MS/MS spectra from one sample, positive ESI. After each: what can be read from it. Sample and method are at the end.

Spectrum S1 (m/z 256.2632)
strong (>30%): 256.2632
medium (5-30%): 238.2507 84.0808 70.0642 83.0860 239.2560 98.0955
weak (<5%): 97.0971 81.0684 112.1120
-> C16H34NO+; most likely C16H33NO as [M+H]+. No structure assigned. RT 9.2 min.
Peak assignments: 70.0642 C4H8N+; 83.0860 C6H11+; 84.0808 C5H10N+; 98.0955 C6H12N+; 112.1120 C7H14N+; 238.2507 C16H32N+; 256.2632 C16H34NO+ precursor

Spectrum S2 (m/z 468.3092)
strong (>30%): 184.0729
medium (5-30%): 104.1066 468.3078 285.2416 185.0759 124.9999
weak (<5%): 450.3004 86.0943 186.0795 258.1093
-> [M+H]+ of LPC 14:0, C22H46NO7P (rule-based lipid annotation). Branching and the place of the chain on the backbone are not determined. RT 6.4 min.
Peak assignments: 104.1066 C5H14NO+; 124.9999 C2H6O4P+; 184.0729 C5H15NO4P+; 285.2416 C17H33O3+; 468.3078 C22H47NO7P+ precursor

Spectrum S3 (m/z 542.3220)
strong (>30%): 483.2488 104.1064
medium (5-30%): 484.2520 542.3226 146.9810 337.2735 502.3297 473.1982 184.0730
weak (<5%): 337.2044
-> C26H50NNaO7P+; most likely C26H50NO7P as [M+Na]+. No structure assigned. RT 6.8 min.
Peak assignments: 104.1064 C5H14NO+; 146.9810 C2H5NaO4P+; 337.2735 C21H37O3+; 483.2488 C23H41NaO7P+; 502.3297 C26H49NO6P+

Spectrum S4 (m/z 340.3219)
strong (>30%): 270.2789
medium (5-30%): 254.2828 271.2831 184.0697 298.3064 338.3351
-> Ion formula C21H42NO2+; adduct and structure open. RT 9.8 min.
Peak assignments: 254.2828 C17H36N+; 270.2789 C17H36NO+
Possible structures for C21H41NO2 [M+H]+ (probability): C=C(C)C(=O)OCC(C)CCCCCCCCCCCCN(C)C (0.09); 15-(dimethylamino)pentadecyl 2-methylprop-2-enoate, C=C(C)C(=O)OCCCCCCCCCCCCCCCN(C)C (0.03); other (0.88)

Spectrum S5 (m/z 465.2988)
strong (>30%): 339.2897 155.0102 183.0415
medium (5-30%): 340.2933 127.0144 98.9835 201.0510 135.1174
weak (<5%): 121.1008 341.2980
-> C23H46O7P+; most likely C23H45O7P as [M+H]+. No structure assigned. RT 8.1 min.
Peak assignments: 98.9835 H4O4P+; 121.1008 C9H13+; 127.0144 C2H8O4P+; 155.0102 C3H8O5P+; 183.0415 C5H12O5P+; 201.0510 C5H14O6P+; 339.2897 C21H39O3+
Possible structures for C23H45O7P [M+H]+ (probability): CCCCCCCCC=CCCCCCCCC(=O)OCC(O)COP(=O)(O)OCC (0.48); CCCCCCCCC=CCCCCCCCC(=O)OCC(O)COP(=O)(OC)OC (0.19); other (0.33)

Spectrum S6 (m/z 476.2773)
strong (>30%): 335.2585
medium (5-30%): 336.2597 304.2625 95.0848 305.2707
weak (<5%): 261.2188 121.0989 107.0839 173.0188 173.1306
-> Level 3: LPE 18:3 | C23H42NO7P | [M+H]+. Double-bond position and branching are not determined. RT 6.5 min.
Peak assignments: 95.0848 C7H11+; 261.2188 C18H29O+; 304.2625 C20H34NO+

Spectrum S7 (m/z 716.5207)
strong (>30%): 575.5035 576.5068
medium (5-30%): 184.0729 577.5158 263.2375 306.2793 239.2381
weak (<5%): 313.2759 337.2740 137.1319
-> Ion formula C39H75NO8P+; adduct and structure open. RT 9.3 min.
Peak assignments: 184.0729 C5H15NO4P+; 306.2793 C20H36NO+; 575.5035 C37H67O4+; 577.5158 C37H69O4+

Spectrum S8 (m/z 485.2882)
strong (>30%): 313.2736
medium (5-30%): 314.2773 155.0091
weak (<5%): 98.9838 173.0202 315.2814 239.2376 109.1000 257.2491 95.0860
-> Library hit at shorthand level: LPG 16:0 | C22H45O9P | [M+H]+. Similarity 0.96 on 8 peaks. RT 7.1 min.
Peak assignments: 109.1000 C8H13+; 155.0091 C3H8O5P+; 173.0202 C3H10O6P+; 313.2736 C19H37O3+

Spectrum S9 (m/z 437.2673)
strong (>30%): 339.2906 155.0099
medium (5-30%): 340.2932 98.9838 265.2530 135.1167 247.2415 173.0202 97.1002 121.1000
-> C21H41O7P, seen as [M+H]+: LPA 18:1. RT 7.6 min.
Peak assignments: 97.1002 C7H13+; 98.9838 H4O4P+; 121.1000 C9H13+; 135.1167 C10H15+; 155.0099 C3H8O5P+; 173.0202 C3H10O6P+; 247.2415 C18H31+

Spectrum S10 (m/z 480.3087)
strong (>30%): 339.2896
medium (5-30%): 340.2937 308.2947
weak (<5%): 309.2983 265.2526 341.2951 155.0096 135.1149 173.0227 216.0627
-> LPE 18:1, C23H46NO7P, [M+H]+; lysophosphatidylethanolamine by its class-specific fragments. RT 7.2 min.
Peak assignments: 308.2947 C20H38NO+; 339.2896 C21H39O3+

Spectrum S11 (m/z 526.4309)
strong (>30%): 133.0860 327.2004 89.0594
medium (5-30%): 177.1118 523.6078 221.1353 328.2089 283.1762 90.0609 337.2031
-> C27H60NO8+; most likely C27H56O8 as [M+NH4]+. No structure assigned. RT 8.1 min.
Peak assignments: 327.2004 C14H31O8+
Possible structures for C27H56O8 [M+NH4]+ (probability): CCCCCCCCCCCCCOCCOCCOCCOCCOCCOCCOCCO (0.19); CCCCCCCCCCCC(C)OCCOCCOCCOCCOCCOCCOCCO (in silico) (0.10); other (0.71)

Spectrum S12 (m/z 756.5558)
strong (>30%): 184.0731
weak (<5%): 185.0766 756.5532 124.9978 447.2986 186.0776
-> phosphatidylcholine; PC 34:3; C42H78NO8P; [M+H]+. Only the total of carbons and double bonds is known. RT 9.9 min.
Peak assignments: 184.0731 C5H15NO4P+; 756.5532 C42H79NO8P+ precursor

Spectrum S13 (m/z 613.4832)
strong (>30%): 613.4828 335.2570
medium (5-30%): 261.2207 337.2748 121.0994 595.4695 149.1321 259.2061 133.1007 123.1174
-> C39H65O5+; most likely C39H64O5 as [M+H]+. No structure assigned. Likely class: Glycerolipids. RT 9.6 min.
Peak assignments: 133.1007 C10H13+; 149.1321 C11H17+; 261.2207 C18H29O+; 335.2570 C21H35O3+; 595.4695 C39H63O4+; 613.4828 C39H65O5+ precursor

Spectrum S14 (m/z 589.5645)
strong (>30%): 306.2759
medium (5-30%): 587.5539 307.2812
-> Ion formula C36H74N2NaO2+; adduct and structure open. RT 9.1 min.

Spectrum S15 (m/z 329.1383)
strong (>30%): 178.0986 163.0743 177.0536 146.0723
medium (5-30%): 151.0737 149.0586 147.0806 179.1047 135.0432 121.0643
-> Ion formula C19H21O5+; adduct and structure open. RT 6.2 min.
Peak assignments: 121.0643 C8H9O+; 135.0432 C8H7O2+; 146.0723 C10H10O+•; 147.0806 C10H11O+; 149.0586 C9H9O2+; 151.0737 C9H11O2+; 163.0743 C10H11O2+; 177.0536 C10H9O3+; 178.0986 C11H14O2+•
Possible structures (probability): Kadsurenin M, COc1ccc(C2Oc3c(OC)cc(C=O)cc3C2C)cc1OC as [M+H]+ (0.05); COc1ccc(C2Oc3cc(C(C)=O)ccc3OC2C)cc1OC as [M+H]+ (in silico) (0.04); COc1ccc(C(O)C(C)Oc2ccc(C=O)cc2OC)cc1OC as [M+H-H2O]+ (in silico) (0.03); other (0.88)

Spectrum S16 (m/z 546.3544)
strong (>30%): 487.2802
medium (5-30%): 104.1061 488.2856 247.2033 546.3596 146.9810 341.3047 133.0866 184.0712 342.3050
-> Level 3: C26H54NO7P | [M+Na]+ | LPC 18:0 or isomer. The spectrum gives chain length, not branching or attachment site. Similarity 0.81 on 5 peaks. RT 7.7 min.
Peak assignments: 104.1061 C5H14NO+; 146.9810 C2H5NaO4P+; 341.3047 C21H41O3+; 487.2802 C23H45NaO7P+

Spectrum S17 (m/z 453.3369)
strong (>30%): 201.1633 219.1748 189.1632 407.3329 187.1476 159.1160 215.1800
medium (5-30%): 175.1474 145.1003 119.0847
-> Ion formula C30H45O3+; adduct and structure open. Likely class: Prenol lipids. RT 6.1 min.
Peak assignments: 119.0847 C9H11+; 145.1003 C11H13+; 159.1160 C12H15+; 175.1474 C13H19+; 187.1476 C14H19+; 189.1632 C14H21+; 201.1633 C15H21+

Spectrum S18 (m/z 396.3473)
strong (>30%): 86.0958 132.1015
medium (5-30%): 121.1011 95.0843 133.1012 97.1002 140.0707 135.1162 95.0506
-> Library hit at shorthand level: FA 18:1 amide of leucine | C24H45NO3 | [M+H]+. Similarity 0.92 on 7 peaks. RT 9.0 min.
Peak assignments: 86.0958 C5H12N+; 95.0843 C7H11+; 97.1002 C7H13+; 121.1011 C9H13+; 132.1015 C6H14NO2+; 133.1012 C10H13+; 135.1162 C10H15+

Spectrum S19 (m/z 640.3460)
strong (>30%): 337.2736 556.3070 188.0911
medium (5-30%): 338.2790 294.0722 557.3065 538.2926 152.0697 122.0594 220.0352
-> C29H55NO12P+; most likely C29H54NO12P as [M+H]+. No structure assigned. RT 6.6 min.
Peak assignments: 122.0594 C7H8NO+; 152.0697 C8H10NO2+; 188.0911 C8H14NO4+; 220.0352 C7H11NO5P+; 294.0722 C10H17NO7P+; 337.2736 C21H37O3+; 538.2926 C28H45NO7P+; 557.3065 C25H50O11P+
Possible structures for C29H54NO12P [M+H]+ (probability): CCCCCC=CCC=CCCCCCCCC(=O)OCC(O)COP(=O)(O)OCCNCC1(O)OCC(O)C(O)C1O (0.44); CCCCCC=CCC=CCCCCCCCC(=O)OC(CO)COP(=O)(O)OCCNCC1(O)OCC(O)C(O)C1O (0.27); Hexosyl LPE 18:2, CCCCCC=CCC=CCCCCCCCC(=O)OC(CO)COP(=O)(O)OCCNC1OC(CO)C(O)C(O)C1O (0.06); other (0.23)

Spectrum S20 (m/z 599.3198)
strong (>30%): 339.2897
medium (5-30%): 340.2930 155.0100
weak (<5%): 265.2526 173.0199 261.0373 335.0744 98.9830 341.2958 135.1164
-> C27H52O12P+; most likely C27H51O12P as [M+H]+. No structure assigned. Likely class: Glycerophospholipids. RT 6.9 min.
Peak assignments: 155.0100 C3H8O5P+; 265.2526 C18H33O+; 339.2897 C21H39O3+

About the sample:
Source given for the study: food metagenome
MS platform: maXis
Preparation in this study: Standard ethanol extraction of food; C18 reversed-phase UHPLC, Bruker maXis Impact, positive polarity LC-MS/MS.
Sample: material: food; method: C18 RP-UHPLC, positive polarity, maXis Impact; extract: ethanol
Title: GFOP - Food - Plate9 complex
